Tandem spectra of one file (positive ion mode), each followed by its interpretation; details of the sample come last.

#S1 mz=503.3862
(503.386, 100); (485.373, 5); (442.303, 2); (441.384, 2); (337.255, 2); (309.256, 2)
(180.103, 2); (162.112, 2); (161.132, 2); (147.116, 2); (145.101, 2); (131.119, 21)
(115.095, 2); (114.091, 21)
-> Likely formula C30H50N2O4 ([M+H]+, ion C30H51N2O4+). (p = 0.82). RT 367 s.
Annotated peaks: 114.091 C6H12NO+; 131.119 C6H15N2O+; 145.101 C11H13+; 161.132 C12H17+; 162.112 C7H16NO3+; 180.103 C10H14NO2+; 441.384 C29H49N2O+ loss of CH2O3; 485.373 C30H49N2O3+ loss of H2O; 503.386 C30H51N2O4+ precursor
Candidates, with the chance of each: CC(=O)NCCCCNC(=O)CCC(C)C1CCC2C3C(O)CC4CC(=O)CCC4(C)C3CCC12C as [M+H]+ (in silico): 6%; CC(=O)NCCCCNC(=O)CCC(C)C1CCC2C3C(O)C(O)C4CC(O)CCC4(C)C3CCC12C as [M+H-H2O]+ (in silico): 5%; not listed: 89%

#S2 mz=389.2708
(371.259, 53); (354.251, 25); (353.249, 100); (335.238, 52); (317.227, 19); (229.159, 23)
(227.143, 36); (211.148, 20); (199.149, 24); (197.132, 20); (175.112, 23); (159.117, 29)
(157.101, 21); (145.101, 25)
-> Composition C24H37O4+; not identified further. Likely class: Steroids and steroid derivatives. (p = 1.00). RT 369 s.
Annotated peaks: 145.101 C11H13+; 157.101 C12H13+; 159.117 C12H15+; 175.112 C12H15O+; 197.132 C15H17+; 199.149 C15H19+; 211.148 C16H19+; 227.143 C16H19O+; 229.159 C16H21O+; 317.227 C24H29+ loss of H8O4; 335.238 C24H31O+ loss of 3 H2O; 353.249 C24H33O2+ loss of 2 H2O; 371.259 C24H35O3+ loss of H2O

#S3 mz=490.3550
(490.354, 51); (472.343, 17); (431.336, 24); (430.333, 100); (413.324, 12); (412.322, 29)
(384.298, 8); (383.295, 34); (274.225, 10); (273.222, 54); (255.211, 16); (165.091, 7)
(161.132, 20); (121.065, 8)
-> Likely formula C29H47NO5 ([M+H]+, ion C29H48NO5+). Likely class: Steroids and steroid derivatives. (p = 0.94). RT 369 s.
Annotated peaks: 121.065 C8H9O+; 161.132 C12H17+; 165.091 C10H13O2+; 255.211 C19H27+; 273.222 C19H29O+; 383.295 C26H39O2+; 412.322 C27H42NO2+ loss of C2H6O3; 430.333 C27H44NO3+ loss of C2H4O2; 472.343 C29H46NO4+ loss of H2O; 490.354 C29H48NO5+ precursor
Candidates for C29H47NO5 [M+H]+, with the chance of each: CC(=O)OC1CC(CO)CNC12OC1CC3C4CCC5CC(O)CCC5(C)C4CCC3(C)C1C2C (in silico): 15%; CC(=O)OC1CCC2(C)C(CCC3C2CCC2(C)C3CC3OC4(NCC(CO)CC4O)C(C)C32)C1 (in silico): 3%; not listed: 82%

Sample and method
Listed for the study as a whole: Homo sapiens, Rattus norvegicus
Mass spectrometer: maXis
Preparation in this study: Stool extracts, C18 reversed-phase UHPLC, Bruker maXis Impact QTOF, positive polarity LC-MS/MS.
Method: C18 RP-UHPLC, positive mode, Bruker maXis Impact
Material: stool
Study: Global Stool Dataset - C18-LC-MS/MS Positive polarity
